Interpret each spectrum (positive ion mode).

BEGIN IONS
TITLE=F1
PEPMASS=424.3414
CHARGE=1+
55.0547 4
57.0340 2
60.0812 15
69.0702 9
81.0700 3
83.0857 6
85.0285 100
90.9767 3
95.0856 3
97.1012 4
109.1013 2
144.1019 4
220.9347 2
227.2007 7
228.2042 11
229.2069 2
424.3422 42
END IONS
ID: Composition C25H46NO4+; not identified further. Class: Fatty Acyls. (p = 1.00). RT = 430 s.
Fragment ions: 424.3422 = C25H46NO4+ precursor; 227.2007 = C14H27O2+; 85.0285 = C4H5O2+; 83.0857 = C6H11+; 69.0702 = C5H9+; 60.0812 = C3H10N+

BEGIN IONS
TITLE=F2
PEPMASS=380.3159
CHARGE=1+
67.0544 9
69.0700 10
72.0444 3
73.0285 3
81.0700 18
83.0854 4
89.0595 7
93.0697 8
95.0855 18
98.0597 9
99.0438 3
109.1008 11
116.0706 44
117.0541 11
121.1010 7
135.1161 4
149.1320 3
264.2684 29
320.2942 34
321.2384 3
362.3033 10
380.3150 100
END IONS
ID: Composition C23H42NO3+; not identified further. (p = 0.99). RT = 430 s.
Fragment ions: 380.3150 = C23H42NO3+ precursor; 320.2942 = C21H38NO+ (C2H4O2 lost); 264.2684 = C18H34N+; 149.1320 = C11H17+; 135.1161 = C10H15+; 121.1010 = C9H13+; 117.0541 = C5H9O3+; 116.0706 = C5H10NO2+; 109.1008 = C8H13+; 99.0438 = C5H7O2+; 98.0597 = C5H8NO+; 95.0855 = C7H11+; 93.0697 = C7H9+; 83.0854 = C6H11+; 81.0700 = C6H9+; 73.0285 = C3H5O2+; 72.0444 = C3H6NO+; 69.0700 = C5H9+; 67.0544 = C5H7+

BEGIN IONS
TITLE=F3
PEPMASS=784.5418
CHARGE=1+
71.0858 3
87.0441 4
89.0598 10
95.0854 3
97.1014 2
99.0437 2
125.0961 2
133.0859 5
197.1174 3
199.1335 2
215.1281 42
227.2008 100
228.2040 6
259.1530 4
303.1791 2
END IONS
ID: C39H78NO14+; most likely C39H74O14 as [M+NH4]+. No structure assigned. (p = 0.94). RT = 439 s.
Fragment ions: 227.2008 = C14H27O2+; 215.1281 = C11H19O4+; 89.0598 = C4H9O2+; 87.0441 = C4H7O2+

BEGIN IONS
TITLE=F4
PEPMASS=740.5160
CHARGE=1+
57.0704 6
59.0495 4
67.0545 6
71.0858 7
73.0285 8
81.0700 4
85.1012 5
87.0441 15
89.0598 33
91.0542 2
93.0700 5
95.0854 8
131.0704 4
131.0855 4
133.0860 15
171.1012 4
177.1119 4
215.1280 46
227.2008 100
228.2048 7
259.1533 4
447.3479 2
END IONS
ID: C37H74NO13+; most likely C37H70O13 as [M+NH4]+. No structure assigned. Class: Fatty Acyls. (p = 0.92). RT = 441 s.
Possible structures for C37H70O13 [M+NH4]+ (probability): 15% CCCCCCCCCCCC(=O)OCCOCCOCCOCCOCCOCCOCCOCCOC(=O)CCCCCCCC(=O)O (in silico); 3% C#CCOCCOCCOCCOCCOCCOCCOCCOCCOCCOCCOCCOC(=O)CCCCCCCCCCC; 82% other
Fragment ions: 259.1533 = C13H23O5+; 227.2008 = C14H27O2+; 215.1280 = C11H19O4+; 95.0854 = C7H11+; 93.0700 = C7H9+; 89.0598 = C4H9O2+; 87.0441 = C4H7O2+; 85.1012 = C6H13+; 81.0700 = C6H9+; 73.0285 = C3H5O2+; 71.0858 = C5H11+; 67.0545 = C5H7+; 59.0495 = C3H7O+; 57.0704 = C4H9+

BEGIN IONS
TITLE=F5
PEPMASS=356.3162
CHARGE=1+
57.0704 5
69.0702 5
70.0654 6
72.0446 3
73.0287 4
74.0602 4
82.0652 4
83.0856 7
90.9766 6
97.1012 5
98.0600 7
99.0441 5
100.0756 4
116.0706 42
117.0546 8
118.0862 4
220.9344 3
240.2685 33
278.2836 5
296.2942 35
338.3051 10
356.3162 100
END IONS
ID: Tentative composition C21H42NO3+. (p = 0.81). RT = 443 s.
Fragment ions: 356.3162 = C21H42NO3+ precursor; 338.3051 = C21H40NO2+ (H2O lost); 296.2942 = C19H38NO+ (C2H4O2 lost); 278.2836 = C19H36N+ (C2H6O3 lost); 240.2685 = C16H34N+; 118.0862 = C5H12NO2+; 117.0546 = C5H9O3+; 116.0706 = C5H10NO2+; 100.0756 = C5H10NO+; 99.0441 = C5H7O2+; 98.0600 = C5H8NO+; 97.1012 = C7H13+; 83.0856 = C6H11+; 82.0652 = C5H8N+; 74.0602 = C3H8NO+; 73.0287 = C3H5O2+; 72.0446 = C3H6NO+; 70.0654 = C4H8N+; 69.0702 = C5H9+; 57.0704 = C4H9+

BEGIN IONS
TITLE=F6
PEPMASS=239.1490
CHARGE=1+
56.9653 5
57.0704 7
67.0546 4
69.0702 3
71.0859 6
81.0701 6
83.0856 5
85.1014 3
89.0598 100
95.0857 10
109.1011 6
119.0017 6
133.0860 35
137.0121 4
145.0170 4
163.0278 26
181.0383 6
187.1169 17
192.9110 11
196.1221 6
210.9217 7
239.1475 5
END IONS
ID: C10H23O6+; most likely C10H22O6 as [M+H]+. No structure assigned. (p = 0.91). RT = 443 s.
Possible structures for C10H22O6 [M+H]+ (probability): 43% pentaethylene glycol, OCCOCCOCCOCCOCCO; 57% other
Fragment ions: 239.1475 = C10H23O6+ precursor; 109.1011 = C8H13+; 95.0857 = C7H11+; 89.0598 = C4H9O2+; 83.0856 = C6H11+; 81.0701 = C6H9+; 71.0859 = C5H11+; 57.0704 = C4H9+

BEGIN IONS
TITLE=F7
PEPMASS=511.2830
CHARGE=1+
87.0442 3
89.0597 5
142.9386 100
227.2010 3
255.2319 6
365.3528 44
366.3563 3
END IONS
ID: Unassigned. RT = 449 s

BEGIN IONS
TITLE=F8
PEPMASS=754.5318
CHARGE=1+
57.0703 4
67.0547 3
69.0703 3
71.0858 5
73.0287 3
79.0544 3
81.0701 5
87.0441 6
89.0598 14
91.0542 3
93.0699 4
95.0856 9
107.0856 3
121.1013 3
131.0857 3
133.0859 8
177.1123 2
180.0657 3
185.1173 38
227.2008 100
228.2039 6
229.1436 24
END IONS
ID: C38H76NO13+; most likely C38H72O13 as [M+NH4]+. No structure assigned. (p = 0.93). RT = 451 s.
Possible structures for C38H72O13 [M+NH4]+ (probability): 18% CCCCCCCCCCCC(=O)OCCOCCOCCOCCOCCOCCOCCOCCOC(=O)CCCCCCCCC(=O)O (in silico); 82% other
Fragment ions: 229.1436 = C12H21O4+; 227.2008 = C14H27O2+; 185.1173 = C10H17O3+; 95.0856 = C7H11+; 89.0598 = C4H9O2+; 87.0441 = C4H7O2+; 81.0701 = C6H9+; 71.0858 = C5H11+

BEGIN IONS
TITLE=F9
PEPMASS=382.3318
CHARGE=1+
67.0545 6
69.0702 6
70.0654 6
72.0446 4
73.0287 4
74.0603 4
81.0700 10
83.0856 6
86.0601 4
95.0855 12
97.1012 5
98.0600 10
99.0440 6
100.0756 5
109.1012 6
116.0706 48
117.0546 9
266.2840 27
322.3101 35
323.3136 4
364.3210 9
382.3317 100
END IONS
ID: Composition C23H44NO3+; not identified further. (p = 0.98). RT = 453 s.
Fragment ions: 382.3317 = C23H44NO3+ precursor; 364.3210 = C23H42NO2+ (H2O lost); 322.3101 = C21H40NO+ (C2H4O2 lost); 266.2840 = C18H36N+; 117.0546 = C5H9O3+; 116.0706 = C5H10NO2+; 109.1012 = C8H13+; 100.0756 = C5H10NO+; 99.0440 = C5H7O2+; 98.0600 = C5H8NO+; 97.1012 = C7H13+; 95.0855 = C7H11+; 86.0601 = C4H8NO+; 83.0856 = C6H11+; 81.0700 = C6H9+; 74.0603 = C3H8NO+; 73.0287 = C3H5O2+; 72.0446 = C3H6NO+; 70.0654 = C4H8N+; 69.0702 = C5H9+; 67.0545 = C5H7+

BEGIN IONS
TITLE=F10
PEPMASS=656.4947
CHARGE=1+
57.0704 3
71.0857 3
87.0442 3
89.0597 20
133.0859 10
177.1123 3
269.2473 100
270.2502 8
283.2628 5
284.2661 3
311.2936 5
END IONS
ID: C33H70NO11+; most likely C33H66O11 as [M+NH4]+. No structure assigned. Class: Fatty Acyls. (p = 0.91). RT = 454 s.
Possible structures for C33H66O11 [M+NH4]+ (probability): 16% CCCCCCCCCCCCCCC(=O)OCCOCCOCCOCCOCCOCCOCCOCCOCCO (in silico); 3% CC(C)CCCCCCCCCCCC(=O)OCCOCCOCCOCCOCCOCCOCCOCCOCCO (in silico); 81% other
Fragment ions: 311.2936 = C20H39O2+; 283.2628 = C18H35O2+; 269.2473 = C17H33O2+; 89.0597 = C4H9O2+

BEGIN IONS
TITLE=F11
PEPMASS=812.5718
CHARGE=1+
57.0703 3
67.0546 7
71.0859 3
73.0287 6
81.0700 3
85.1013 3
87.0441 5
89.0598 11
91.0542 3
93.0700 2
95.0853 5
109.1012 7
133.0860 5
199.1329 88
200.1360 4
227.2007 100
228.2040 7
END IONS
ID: C41H82NO14+; most likely C41H78O14 as [M+NH4]+. No structure assigned. (p = 0.93). RT = 463 s.
Fragment ions: 227.2007 = C14H27O2+; 199.1329 = C11H19O3+; 109.1012 = C8H13+; 95.0853 = C7H11+; 89.0598 = C4H9O2+; 87.0441 = C4H7O2+; 73.0287 = C3H5O2+; 67.0546 = C5H7+

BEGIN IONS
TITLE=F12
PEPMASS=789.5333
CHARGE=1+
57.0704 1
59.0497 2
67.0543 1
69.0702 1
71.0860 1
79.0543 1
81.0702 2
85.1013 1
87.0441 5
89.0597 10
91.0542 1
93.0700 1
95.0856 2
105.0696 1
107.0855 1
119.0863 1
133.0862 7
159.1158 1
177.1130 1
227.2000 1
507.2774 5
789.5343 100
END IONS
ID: C40H78NaO13+; most likely C40H78O13 as [M+Na]+. No structure assigned. Another ion of the same compound would help confirm this. (p = 0.91). RT = 477 s.
Fragment ions: 789.5343 = C40H78NaO13+ precursor; 507.2774 = C22H44NaO11+; 227.2000 = C14H27O2+; 177.1130 = C8H17O4+; 119.0863 = C9H11+; 107.0855 = C8H11+; 105.0696 = C8H9+; 95.0856 = C7H11+; 93.0700 = C7H9+; 91.0542 = C7H7+; 89.0597 = C4H9O2+; 87.0441 = C4H7O2+; 85.1013 = C6H13+; 81.0702 = C6H9+; 79.0543 = C6H7+; 71.0860 = C5H11+; 69.0702 = C5H9+; 67.0543 = C5H7+; 59.0497 = C3H7O+; 57.0704 = C4H9+

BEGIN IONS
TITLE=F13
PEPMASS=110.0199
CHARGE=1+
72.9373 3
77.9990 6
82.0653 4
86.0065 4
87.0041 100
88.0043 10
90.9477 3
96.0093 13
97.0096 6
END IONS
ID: Unassigned. RT = 477 s

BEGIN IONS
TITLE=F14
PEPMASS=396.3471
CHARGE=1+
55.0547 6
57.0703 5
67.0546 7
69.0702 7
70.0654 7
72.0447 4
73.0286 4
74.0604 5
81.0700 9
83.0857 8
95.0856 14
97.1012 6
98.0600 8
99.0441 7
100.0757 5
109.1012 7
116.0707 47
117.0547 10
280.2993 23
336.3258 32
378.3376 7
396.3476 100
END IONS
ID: Composition C24H46NO3+; not identified further. (p = 0.96). RT = 478 s.
Fragment ions: 396.3476 = C24H46NO3+ precursor; 378.3376 = C24H44NO2+ (H2O lost); 336.3258 = C22H42NO+ (C2H4O2 lost); 280.2993 = C19H38N+; 117.0547 = C5H9O3+; 116.0707 = C5H10NO2+; 109.1012 = C8H13+; 100.0757 = C5H10NO+; 99.0441 = C5H7O2+; 98.0600 = C5H8NO+; 97.1012 = C7H13+; 95.0856 = C7H11+; 83.0857 = C6H11+; 81.0700 = C6H9+; 74.0604 = C3H8NO+; 73.0286 = C3H5O2+; 72.0447 = C3H6NO+; 70.0654 = C4H8N+; 69.0702 = C5H9+; 67.0546 = C5H7+; 57.0703 = C4H9+; 55.0547 = C4H7+

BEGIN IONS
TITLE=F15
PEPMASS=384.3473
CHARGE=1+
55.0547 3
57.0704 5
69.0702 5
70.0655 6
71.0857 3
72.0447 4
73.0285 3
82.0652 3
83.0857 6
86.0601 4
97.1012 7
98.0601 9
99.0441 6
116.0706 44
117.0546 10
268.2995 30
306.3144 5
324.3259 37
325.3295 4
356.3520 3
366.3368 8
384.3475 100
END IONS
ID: C23H46NO3+; most likely C23H45NO3 as [M+H]+. No structure assigned. (p = 0.76). RT = 487 s.
Fragment ions: 384.3475 = C23H46NO3+ precursor; 366.3368 = C23H44NO2+ (H2O lost); 356.3520 = C22H46NO2+ (CO lost); 324.3259 = C21H42NO+ (C2H4O2 lost); 306.3144 = C21H40N+ (C2H6O3 lost); 268.2995 = C18H38N+; 117.0546 = C5H9O3+; 116.0706 = C5H10NO2+; 99.0441 = C5H7O2+; 98.0601 = C5H8NO+; 97.1012 = C7H13+; 86.0601 = C4H8NO+; 83.0857 = C6H11+; 82.0652 = C5H8N+; 73.0285 = C3H5O2+; 72.0447 = C3H6NO+; 71.0857 = C5H11+; 70.0655 = C4H8N+; 69.0702 = C5H9+; 57.0704 = C4H9+; 55.0547 = C4H7+

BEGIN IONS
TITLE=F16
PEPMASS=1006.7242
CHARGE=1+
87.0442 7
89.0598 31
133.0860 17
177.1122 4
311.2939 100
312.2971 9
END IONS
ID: C50H104NO18+; most likely C50H100O18 as [M+NH4]+. No structure assigned. (p = 0.93). RT = 500 s.
Possible structures for C50H100O18 [M+NH4]+ (probability): 21% CCCCCCCCCCCCCCCCCC(=O)OCCOCCOCCOCCOCCOCCOCCOCCOCCOCCOCCOCCOCCOCCOCCOCCO (in silico); 79% other
Fragment ions: 311.2939 = C20H39O2+; 177.1122 = C8H17O4+; 89.0598 = C4H9O2+; 87.0442 = C4H7O2+

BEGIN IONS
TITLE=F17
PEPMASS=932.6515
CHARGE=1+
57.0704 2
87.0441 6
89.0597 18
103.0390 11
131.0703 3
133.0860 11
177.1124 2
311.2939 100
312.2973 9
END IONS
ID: C46H94NO17+; most likely C46H90O17 as [M+NH4]+. No structure assigned. Class: Carboxylic acids and derivatives. (p = 0.97). RT = 501 s.
Possible structures for C46H90O17 [M+NH4]+ (probability): 19% CCCCCCCCCCCCCCCCCC(=O)OCCOCCOCCOCCOCCOCCOCCOCCOCCOCCOCCOCCOCCOCC(=O)O (in silico); 81% other
Fragment ions: 311.2939 = C20H39O2+; 103.0390 = C4H7O3+; 89.0597 = C4H9O2+; 87.0441 = C4H7O2+

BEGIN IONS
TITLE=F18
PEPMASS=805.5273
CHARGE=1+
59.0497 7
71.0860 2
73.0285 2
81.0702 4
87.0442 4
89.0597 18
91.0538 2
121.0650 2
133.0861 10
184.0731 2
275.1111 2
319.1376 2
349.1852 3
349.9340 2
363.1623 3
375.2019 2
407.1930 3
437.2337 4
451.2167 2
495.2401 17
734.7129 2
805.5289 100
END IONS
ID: C40H78NaO14+; most likely C40H78O14 as [M+Na]+. No structure assigned. (p = 0.90). RT = 503 s.
Possible structures for C40H78O14 [M+Na]+ (probability): 48% CCCCCCCCCCCCCCCCCC(=O)OCCOCCOCCOCCOCCOCCOCCOCCOCCOCCOCC(=O)O; 52% other
Fragment ions: 805.5289 = C40H78NaO14+ precursor; 495.2401 = C20H40NaO12+; 451.2167 = C20H35O11+; 437.2337 = C27H33O5+; 375.2019 = C18H31O8+; 363.1623 = C14H28NaO9+; 349.1852 = C16H29O8+; 319.1376 = C14H23O8+; 184.0731 = C9H12O4+•; 121.0650 = C8H9O+; 91.0538 = C7H7+; 89.0597 = C4H9O2+; 87.0442 = C4H7O2+; 81.0702 = C6H9+; 73.0285 = C3H5O2+; 71.0860 = C5H11+; 59.0497 = C3H7O+

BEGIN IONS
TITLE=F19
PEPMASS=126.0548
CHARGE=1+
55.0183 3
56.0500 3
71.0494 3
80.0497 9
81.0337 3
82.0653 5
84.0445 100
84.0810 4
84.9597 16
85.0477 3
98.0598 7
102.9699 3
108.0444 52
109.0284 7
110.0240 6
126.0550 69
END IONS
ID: C6H8NO2+; most likely C6H7NO2 as [M+H]+. No structure assigned. (p = 0.89). RT = 511 s.
Possible structures for C6H7NO2 [M+H]+ (probability): 6% 4-Aminocatechol, Nc1ccc(O)c(O)c1; 3% 3-aminobenzene-1,2-diol, Nc1cccc(O)c1O; 3% 4-aminobenzene-1,3-diol, Nc1ccc(O)cc1O; 88% other
Fragment ions: 126.0550 = C6H8NO2+ precursor; 110.0240 = C5H4NO2+ (CH4 lost); 109.0284 = C6H5O2+ (NH3 lost); 108.0444 = C6H6NO+ (H2O lost); 98.0598 = C5H8NO+ (CO lost); 84.0445 = C4H6NO+ (C2H2O lost); 82.0653 = C5H8N+ (CO2 lost); 80.0497 = C5H6N+ (CH2O2 lost)

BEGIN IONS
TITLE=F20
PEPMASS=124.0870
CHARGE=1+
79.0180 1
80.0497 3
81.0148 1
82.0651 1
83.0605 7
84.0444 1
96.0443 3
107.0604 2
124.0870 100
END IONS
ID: Composition C6H10N3+; not identified further. (p = 1.00). RT = 523 s.
Fragment ions: 124.0870 = C6H10N3+ precursor; 107.0604 = C6H7N2+ (NH3 lost); 83.0605 = C4H7N2+ (C2H3N lost); 82.0651 = C5H8N+ (CH2N2 lost); 80.0497 = C5H6N+ (CH4N2 lost)

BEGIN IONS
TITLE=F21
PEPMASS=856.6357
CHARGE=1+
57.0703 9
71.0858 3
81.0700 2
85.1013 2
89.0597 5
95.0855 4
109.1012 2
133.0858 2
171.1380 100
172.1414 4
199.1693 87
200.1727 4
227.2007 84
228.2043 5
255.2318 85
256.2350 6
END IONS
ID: C44H90NO14+; most likely C44H86O14 as [M+NH4]+. No structure assigned. (p = 0.99). RT = 530 s.
Possible structures for C44H86O14 [M+NH4]+ (probability): 25% CCCCCCCCCCCC(=O)OCCOCCOCCOCCOCCOCCOCCOCCOCCOCCOCCOC(=O)CCCCCCCCC; 16% CCCCCCCCCCCCCC(=O)OCCOCCOCCOCCOCCOCCOCCOCCOCCOCCOCCOC(=O)CCCCCCC (in silico); 59% other
Fragment ions: 255.2318 = C16H31O2+; 227.2007 = C14H27O2+; 199.1693 = C12H23O2+; 171.1380 = C10H19O2+; 89.0597 = C4H9O2+; 57.0703 = C4H9+

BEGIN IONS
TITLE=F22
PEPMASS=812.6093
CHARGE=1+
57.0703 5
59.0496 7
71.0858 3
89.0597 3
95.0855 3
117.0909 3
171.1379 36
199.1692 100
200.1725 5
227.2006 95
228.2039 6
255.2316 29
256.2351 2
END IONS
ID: C42H86NO13+; most likely C42H82O13 as [M+NH4]+. No structure assigned. (p = 0.98). RT = 532 s.
Possible structures for C42H82O13 [M+NH4]+ (probability): 32% CCCCCCCCCCCC(=O)OCCOCCOCCOCCOCCOCCOCCOCCOCCOCCOC(=O)CCCCCCCCC; 9% CCCCCCCCCCCCCC(=O)OCCOCCOCCOCCOCCOCCOCCOCCOCCOCCOC(=O)CCCCCCC (in silico); 59% other
Fragment ions: 255.2316 = C16H31O2+; 227.2006 = C14H27O2+; 199.1692 = C12H23O2+; 171.1379 = C10H19O2+; 59.0496 = C3H7O+; 57.0703 = C4H9+

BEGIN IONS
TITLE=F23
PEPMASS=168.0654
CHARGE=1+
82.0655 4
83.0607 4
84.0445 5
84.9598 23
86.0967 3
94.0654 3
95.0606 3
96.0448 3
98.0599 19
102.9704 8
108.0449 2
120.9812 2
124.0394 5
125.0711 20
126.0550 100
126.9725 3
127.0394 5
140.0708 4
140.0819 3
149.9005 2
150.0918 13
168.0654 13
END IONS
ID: Composition C8H10NO3+; not identified further. (p = 0.98). RT = 533 s.
Fragment ions: 168.0654 = C8H10NO3+ precursor; 127.0394 = C6H7O3+ (C2H3N lost); 126.0550 = C6H8NO2+ (C2H2O lost); 124.0394 = C6H6NO2+ (C2H4O lost); 98.0599 = C5H8NO+ (C3H2O2 lost); 84.0445 = C4H6NO+ (C4H4O2 lost); 82.0655 = C5H8N+ (C3H2O3 lost)

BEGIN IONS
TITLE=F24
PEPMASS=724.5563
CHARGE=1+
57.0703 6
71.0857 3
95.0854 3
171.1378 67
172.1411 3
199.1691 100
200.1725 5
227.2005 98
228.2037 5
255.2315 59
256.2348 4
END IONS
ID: C38H78NO11+; most likely C38H74O11 as [M+NH4]+. No structure assigned. (p = 0.99). RT = 537 s.
Possible structures for C38H74O11 [M+NH4]+ (probability): 48% CCCCCCCCCCCC(=O)OCCOCCOCCOCCOCCOCCOCCOCCOC(=O)CCCCCCCCC; 6% CCCCCCCCCCCCCC(=O)OCCOCCOCCOCCOCCOCCOCCOCCOC(=O)CCCCCCC (in silico); 46% other
Fragment ions: 255.2315 = C16H31O2+; 227.2005 = C14H27O2+; 199.1691 = C12H23O2+; 171.1378 = C10H19O2+; 57.0703 = C4H9+

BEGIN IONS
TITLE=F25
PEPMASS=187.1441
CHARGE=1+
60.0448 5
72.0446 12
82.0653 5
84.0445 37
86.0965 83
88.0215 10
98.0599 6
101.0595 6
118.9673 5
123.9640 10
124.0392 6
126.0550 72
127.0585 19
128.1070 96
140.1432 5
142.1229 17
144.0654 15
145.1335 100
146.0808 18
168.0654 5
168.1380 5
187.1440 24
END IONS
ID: C9H19N2O2+; most likely C9H18N2O2 as [M+H]+. No structure assigned. Class: Carboxylic acids and derivatives. (p = 0.94). RT = 542 s.
Possible structures for C9H18N2O2 [M+H]+ (probability): 23% N-(5-acetamidopentyl)acetamide, CC(=O)NCCCCCNC(C)=O; 77% other
Fragment ions: 187.1440 = C9H19N2O2+ precursor; 145.1335 = C7H17N2O+ (C2H2O lost); 142.1229 = C8H16NO+ (CH3NO lost); 128.1070 = C7H14NO+ (C2H5NO lost); 101.0595 = C5H9O2+ (C4H10N2 lost); 98.0599 = C5H8NO+ (C4H11NO lost); 86.0965 = C5H12N+; 84.0445 = C4H6NO+; 82.0653 = C5H8N+; 72.0446 = C3H6NO+; 60.0448 = C2H6NO+

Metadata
Organism or sample type: Homo sapiens
MS platform: Q Exactive
Study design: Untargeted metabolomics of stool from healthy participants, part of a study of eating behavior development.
Extract: ethanol-water (9:1)
Clinical group: healthy
Method: C18 RP-UHPLC, Q Exactive, positive mode
Material: stool
Project: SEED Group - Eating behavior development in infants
